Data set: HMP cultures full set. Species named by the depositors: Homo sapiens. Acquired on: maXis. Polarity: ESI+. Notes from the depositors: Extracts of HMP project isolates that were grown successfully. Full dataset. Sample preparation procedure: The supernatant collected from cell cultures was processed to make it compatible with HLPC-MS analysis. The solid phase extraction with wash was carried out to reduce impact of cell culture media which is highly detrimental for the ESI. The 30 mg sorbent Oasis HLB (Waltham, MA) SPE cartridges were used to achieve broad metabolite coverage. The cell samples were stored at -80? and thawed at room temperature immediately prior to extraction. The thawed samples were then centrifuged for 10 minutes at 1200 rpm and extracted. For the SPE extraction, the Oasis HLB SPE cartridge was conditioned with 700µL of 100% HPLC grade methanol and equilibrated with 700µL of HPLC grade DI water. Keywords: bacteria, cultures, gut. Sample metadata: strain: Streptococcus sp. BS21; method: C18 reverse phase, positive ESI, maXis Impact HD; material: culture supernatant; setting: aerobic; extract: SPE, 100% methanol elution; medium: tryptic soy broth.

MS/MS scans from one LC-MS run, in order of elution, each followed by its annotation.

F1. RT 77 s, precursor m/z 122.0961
LARGE (30-100%): 105.070 [C8H9+ loss of NH3] | MEDIUM (10-30%): 122.094 | SMALL (0-10%): 79.053 99.946 105.029 109.939
What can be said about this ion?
Composition C8H12N+; not identified further. Class: Benzene and substituted derivatives. Estimated probability 1.00.

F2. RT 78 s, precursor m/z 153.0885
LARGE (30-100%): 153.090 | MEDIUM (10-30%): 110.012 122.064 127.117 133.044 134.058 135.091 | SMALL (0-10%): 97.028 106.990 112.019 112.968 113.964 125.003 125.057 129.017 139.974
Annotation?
Unknown.

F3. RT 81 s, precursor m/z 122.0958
LARGE (30-100%): 105.069 [C8H9+ loss of NH3] | MEDIUM (10-30%): 115.941
Annotation?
Composition C8H12N+; not identified further. Estimated probability 0.92.

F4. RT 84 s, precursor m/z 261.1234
LARGE (30-100%): 261.123 [C14H17N2O3+ precursor] | MEDIUM (10-30%): 107.049 [C7H7O+ loss of C7H10N2O2] 136.076 [C8H10NO+ loss of C6H7NO2] 155.081 [C7H11N2O2+ loss of C7H6O] 188.069 | SMALL (0-10%): 86.097 [C5H12N+ loss of C9H5NO3] 91.055 [C7H7+ loss of C7H10N2O3] 98.061 [C5H8NO+ loss of C9H9NO2] 113.072 130.066 [C9H8N+ loss of C5H9NO3] 132.081 [C9H10N+ loss of C5H7NO3] 133.082 137.078 146.062 154.074 [C7H10N2O2+•] 156.080 164.071 [C9H10NO2+ loss of C5H7NO] 170.060 [C11H8NO+ loss of C3H9NO2] 171.090 [C11H11N2+ loss of C3H6O3] 187.088 189.101 [C11H13N2O+ loss of C3H4O2] 197.129 205.095 [C11H13N2O2+ loss of C3H4O] 216.114 219.114 233.124 244.167 245.105
What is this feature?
cyclo(tyrosyl-prolyl), O=C1NC(Cc2ccc(O)cc2)C(=O)N2CCCC12 or a close isomer (C14H16N2O3, [M+H]+). Class: Carboxylic acids and derivatives. Estimated probability 0.94.
Ranked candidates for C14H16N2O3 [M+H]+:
cyclo(tyrosyl-prolyl), O=C1NC(Cc2ccc(O)cc2)C(=O)N2CCCC12 94%
something else 6%

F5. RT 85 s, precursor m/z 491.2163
LARGE (30-100%): 229.154 [C11H21N2O3+] | MEDIUM (10-30%): 171.077 [C10H9N3+•] 182.044 [C8H8NO4+] 230.159 263.071 | SMALL (0-10%): 86.095 88.039 [C3H6NO2+] 101.021 110.069 126.054 136.039 [C7H6NO2+] 147.075 148.037 154.048 157.060 164.038 176.037 181.056 181.096 183.047 244.132 246.041 341.184 [C12H29N4O5S+ loss of C8H6O3] 360.679 410.204 419.847 427.212 491.216 [C20H35N4O8S+ precursor]
Annotation?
Ion C20H35N4O8S+, likely [M+H]+ of C20H34N4O8S; structure open. Class: Polypeptides. Estimated probability 0.95.

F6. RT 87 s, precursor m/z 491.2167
LARGE (30-100%): 229.155 [C11H21N2O3+] | MEDIUM (10-30%): 182.044 [C8H8NO4+] 263.071 | SMALL (0-10%): 101.023 [C4H5O3+] 120.082 125.068 136.039 [C7H6NO2+] 151.091 171.076 [C7H11N2O3+] 176.037 181.062 183.023 183.047 183.150 199.066 221.056 230.158 246.041 [C9H12NO5S+] 246.065 264.073 360.120 376.186 409.207 427.212 428.224 445.217 488.254 491.218 [C20H35N4O8S+ precursor]
Identity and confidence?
Ion C20H35N4O8S+, likely [M+H]+ of C20H34N4O8S; structure open. Class: Polypeptides. Estimated probability 0.96.

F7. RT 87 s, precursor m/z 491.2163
LARGE (30-100%): 229.155 [C11H21N2O3+] | MEDIUM (10-30%): 182.045 [C8H8NO4+] 230.158 263.068 | SMALL (0-10%): 101.026 126.053 136.040 153.063 154.049 157.061 164.035 171.076 [C7H11N2O3+] 183.046 183.148 [C10H19N2O+] 199.070 217.134 231.157 245.130 246.046 264.071 341.184 360.682 376.187 427.217 [C19H31N4O7+ loss of CH4OS] 428.227 473.211 488.254 491.220 [C20H35N4O8S+ precursor]
Identity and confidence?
Ion C20H35N4O8S+, likely [M+H]+ of C20H34N4O8S; structure open. Class: Polypeptides. Estimated probability 0.96.

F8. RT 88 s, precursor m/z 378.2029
LARGE (30-100%): 116.070 [C5H10NO2+] 136.074 [C8H10NO+] 235.145 [C13H19N2O2+ loss of C6H9NO3] 263.139 [C14H19N2O3+ loss of C5H9NO2] | MEDIUM (10-30%): 130.059 137.078 169.133 [C9H17N2O+] 236.150 279.131 [C14H19N2O4+ loss of C5H9NO] | SMALL (0-10%): 117.062 120.050 130.102 155.084 [C12H11+] 173.094 199.096 [C10H15O4+ loss of C9H13N3O] 207.150 [C12H19N2O+ loss of C7H9NO4] 216.014 227.107 [C15H15O2+ loss of C4H13N3O3] 233.125 241.053 262.101 264.138 [C18H18NO+ loss of CH10N2O4] 283.169 296.155 304.066 312.964 315.074 357.196
What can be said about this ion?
Ion C19H28N3O5+, likely [M+H]+ of C19H27N3O5; structure open. Class: Carboxylic acids and derivatives. Estimated probability 0.92.
Ranked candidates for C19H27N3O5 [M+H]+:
Tyr-Val-Pro, CC(C)C(NC(=O)C(N)Cc1ccc(O)cc1)C(=O)N1CCCC1C(=O)O 14%
Val-Tyr-Pro, CC(C)C(N)C(=O)NC(Cc1ccc(O)cc1)C(=O)N1CCCC1C(=O)O 7%
something else 79%

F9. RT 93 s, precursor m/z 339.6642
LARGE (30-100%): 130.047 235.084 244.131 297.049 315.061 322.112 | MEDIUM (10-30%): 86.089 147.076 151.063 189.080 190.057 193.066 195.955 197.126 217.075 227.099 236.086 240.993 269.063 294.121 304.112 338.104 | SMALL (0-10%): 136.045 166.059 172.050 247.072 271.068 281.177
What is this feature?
Unassigned.

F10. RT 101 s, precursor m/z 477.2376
LARGE (30-100%): 229.154 [C11H21N2O3+] 249.090 | MEDIUM (10-30%): 151.062 [C8H9NO2+•] 214.053 [C9H12NO3S+] 230.159 | SMALL (0-10%): 113.069 124.040 150.055 [C8H8NO2+] 152.063 157.098 [C7H13N2O2+] 168.067 179.080 185.093 188.038 205.065 215.055 216.058 230.112 231.080 231.158 250.091 251.090 346.148 369.213 376.191 377.192 413.237 477.238 [C20H37N4O7S+ precursor]
Annotation?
Composition C20H37N4O7S+; not identified further. Class: Polypeptides. Estimated probability 0.95.

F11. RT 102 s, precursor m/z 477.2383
LARGE (30-100%): 229.154 [C11H21N2O3+] 249.091 | MEDIUM (10-30%): 168.066 [C8H10NO3+] 214.053 [C9H12NO3S+] | SMALL (0-10%): 84.045 101.070 113.072 124.038 150.055 [C8H8NO2+] 151.062 157.097 [C7H13N2O2+] 158.098 167.083 183.149 185.095 188.036 205.065 215.055 230.158 231.078 231.161 250.092 251.096 252.093 376.190 413.237 [C19H33N4O6+ loss of CH4OS] 477.236 [C20H37N4O7S+ precursor]
What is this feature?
Ion C20H37N4O7S+, likely [M+H]+ of C20H36N4O7S; structure open. Class: Polypeptides. Estimated probability 0.92.
Ranked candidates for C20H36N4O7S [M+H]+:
CCC(C)C(NC(=O)C1CCCN1C(=O)C(CCS(C)=O)NC(=O)C(N)C(C)O)C(=O)O (in silico) 8%
CC(C)CC(NC(=O)C1CCCN1C(=O)C(CCS(C)=O)NC(=O)C(N)C(C)O)C(=O)O (in silico) 3%
something else 89%

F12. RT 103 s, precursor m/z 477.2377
LARGE (30-100%): 229.154 [C11H21N2O3+] 249.091 | MEDIUM (10-30%): 214.053 [C9H12NO3S+] 230.157 | SMALL (0-10%): 113.070 124.037 150.056 [C8H8NO2+] 151.063 152.070 153.099 157.097 [C7H13N2O2+] 167.081 168.065 [C8H10NO3+] 169.071 188.037 205.062 215.053 230.114 231.078 231.166 250.090 346.141 376.187 413.235 477.237 [C20H37N4O7S+ precursor]
Which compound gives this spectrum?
Composition C20H37N4O7S+; not identified further. Class: Polypeptides. Estimated probability 0.95.

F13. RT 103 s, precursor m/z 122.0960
LARGE (30-100%): 105.070 [C8H9+ loss of NH3] | MEDIUM (10-30%): 103.050 122.096 [C8H12N+ precursor]
What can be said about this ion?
Composition C8H12N+; not identified further. Class: Benzene and substituted derivatives. Estimated probability 1.00.

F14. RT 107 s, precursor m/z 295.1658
LARGE (30-100%): 136.075 [C8H10NO+ loss of C7H13NO3] | MEDIUM (10-30%): 119.049 [C8H7O+ loss of C7H16N2O3] 137.080 | SMALL (0-10%): 83.060 86.091 91.036 91.056 92.059 93.052 110.074 118.065 120.053 121.064 [C8H9O+ loss of C7H14N2O3] 130.080 130.103 132.102 [C6H14NO2+ loss of C9H9NO2] 133.071 147.084 147.176 151.080 185.167 212.098 231.115 249.160 [C14H21N2O2+ loss of CH2O2] 262.104 263.072 278.125 295.169
What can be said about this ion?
Level 3: C15H22N2O4 | [M+H]+ | H-Tyr-Leu-OH or isomer | CC(C)CC(NC(=O)C(N)Cc1ccc(O)cc1)C(=O)O Alternative with the same formula: H-Tyr-Ile-OH (CCC(C)C(NC(=O)C(N)Cc1ccc(O)cc1)C(=O)O). Compound class: Organic acids and derivatives > Carboxylic acids and derivatives.

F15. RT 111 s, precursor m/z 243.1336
LARGE (30-100%): 197.129 [C10H17N2O2+ loss of CH2O2] | MEDIUM (10-30%): 84.043 86.095 87.099 225.120 | SMALL (0-10%): 96.074 120.081 [C8H10N+ loss of C3H9NO4] 129.051 129.066 [C5H9N2O2+ loss of C6H10O2] 131.108 133.045 140.001 142.081 154.953 158.098 169.140 176.939 182.940 184.109 185.068 198.996 215.153 218.137 223.145 225.067 226.127 227.111 228.039
Identity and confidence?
Ion C11H19N2O4+, likely [M+H]+ of C11H18N2O4; structure open. Class: Carboxylic acids and derivatives. Estimated probability 0.94.
Ranked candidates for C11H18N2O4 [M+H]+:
Pyroglutamylleucine, CC(C)CC(NC(=O)C1CCC(=O)N1)C(=O)O 38%
PyroglutamylIsoleucine, CCC(C)C(NC(=O)C1CCC(=O)N1)C(=O)O 13%
something else 49%

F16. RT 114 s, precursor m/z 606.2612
LARGE (30-100%): 140.071 [C7H10NO2+] 185.090 203.103 [C8H15N2O4+] 231.100 [C14H15O3+] 243.132 [C11H19N2O4+] 245.080 346.121 376.174 [C20H26NO6+] 475.166 [C18H27N4O11+ loss of C6H13NO2] 606.261 [C24H40N5O13+ precursor] | MEDIUM (10-30%): 86.096 [C5H12N+] 102.057 126.059 132.096 158.083 [C10H10N2+•] 168.065 [C8H10NO3+] 181.059 [C8H9N2O3+] 217.082 [C8H13N2O5+] 227.064 232.094 244.134 [C15H18NO2+] 261.142 328.112 [C13H18N3O7+] 358.164 447.168 476.169 505.219 588.243
Identity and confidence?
Ion C24H40N5O13+, likely [M+H]+ of C24H39N5O13; structure open. Estimated probability 0.96.

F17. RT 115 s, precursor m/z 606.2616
LARGE (30-100%): 140.068 [C5H8N4O+•] 185.092 [C8H13N2O3+] 203.102 [C8H15N2O4+] 231.099 [C9H15N2O5+] 245.078 [C9H13N2O6+] 346.122 376.169 [C15H26N3O8+] 475.166 [C18H27N4O11+ loss of C6H13NO2] 588.246 [C24H38N5O12+ loss of H2O] 606.260 [C24H40N5O13+ precursor] | MEDIUM (10-30%): 102.054 157.106 158.081 [C7H12NO3+] 159.076 [C6H11N2O3+] 168.067 [C11H8N2+•] 197.128 [C10H17N2O2+] 217.079 243.138 [C16H19O2+] 244.130 261.140 310.101 [C13H16N3O6+] 409.761 412.134 [C17H22N3O9+ loss of C7H18N2O4] 428.087 [C11H18N5O13+ loss of C13H22] 447.177 448.184 476.168 571.655
What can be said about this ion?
Ion C24H40N5O13+, likely [M+H]+ of C24H39N5O13; structure open. Estimated probability 0.93.

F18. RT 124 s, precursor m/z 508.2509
LARGE (30-100%): 110.071 [C5H8N3+] 508.251 [C22H34N7O7+ precursor] | MEDIUM (10-30%): 227.114 [C9H15N4O3+] 419.203 [C19H27N6O5+ loss of C3H7NO2] | SMALL (0-10%): 83.060 [C4H7N2+] 86.096 [C5H12N+] 93.044 111.072 138.066 141.065 156.075 166.059 169.096 181.106 209.102 223.155 228.116 251.152 254.150 340.194 357.203 391.207 [C18H27N6O4+ loss of C4H7NO3] 392.211 420.208 437.210 [C19H29N6O6+ loss of C3H5NO] 438.215 490.238 [C22H32N7O6+ loss of H2O] 491.239
What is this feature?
Ion C22H34N7O7+, likely [M+H]+ of C22H33N7O7; structure open. Class: Polypeptides. Estimated probability 0.93.
Ranked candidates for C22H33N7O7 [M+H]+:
CCC(C)C(NC(=O)CNC(=O)C1CCC(=O)N1)C(=O)NC(Cc1cnc[nH]1)C(=O)NC(C)C(=O)O (in silico) 21%
something else 79%

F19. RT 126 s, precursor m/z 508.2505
LARGE (30-100%): 110.071 [C5H8N3+] 508.251 [C22H34N7O7+ precursor] | MEDIUM (10-30%): 227.113 419.203 [C19H27N6O5+ loss of C3H7NO2] | SMALL (0-10%): 83.060 [C4H7N2+] 86.096 [C5H12N+] 93.044 111.073 120.076 141.103 143.119 156.076 157.102 169.063 169.099 181.111 197.124 209.102 228.120 [C7H14N7O2+] 234.129 375.200 391.209 [C18H27N6O4+ loss of C4H7NO3] 392.216 420.208 421.205 437.208 438.225 490.246
Identity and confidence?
Ion C22H34N7O7+, likely [M+H]+ of C22H33N7O7; structure open. Class: Polypeptides. Estimated probability 0.92.
Ranked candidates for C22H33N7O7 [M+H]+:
CCC(C)C(NC(=O)CNC(=O)C1CCC(=O)N1)C(=O)NC(Cc1cnc[nH]1)C(=O)NC(C)C(=O)O (in silico) 21%
something else 79%

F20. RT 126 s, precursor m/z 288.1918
LARGE (30-100%): 86.096 [C5H12N+] | MEDIUM (10-30%): 129.102 [C6H13N2O+ loss of C7H13NO3] 171.112 [C8H15N2O2+ loss of C5H11NO2] 175.106 [C7H15N2O3+ loss of C6H11NO] | SMALL (0-10%): 84.043 87.100 102.046 106.052 110.073 116.070 118.085 [C5H12NO2+ loss of C8H14N2O2] 120.083 130.067 130.106 132.101 143.116 153.119 157.097 [C7H13N2O2+ loss of C6H13NO2] 172.118 176.111 183.090 197.090 250.127 288.192 [C13H26N3O4+ precursor]
What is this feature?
Ion C13H26N3O4+, likely [M+H]+ of C13H25N3O4; structure open. Estimated probability 0.99.
Ranked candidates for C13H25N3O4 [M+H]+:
Gly-Val-Leu, CC(C)CC(NC(=O)C(NC(=O)CN)C(C)C)C(=O)O 10%
Gly-Leu-Val, CC(C)CC(NC(=O)CN)C(=O)NC(C(=O)O)C(C)C 8%
Leu-Gly-Val, CC(C)CC(N)C(=O)NCC(=O)NC(C(=O)O)C(C)C 7%
Gly-Ile-Val, CCC(C)C(NC(=O)CN)C(=O)NC(C(=O)O)C(C)C 6%
Gly-Val-Ile, CCC(C)C(NC(=O)C(NC(=O)CN)C(C)C)C(=O)O 5%
something else 64%
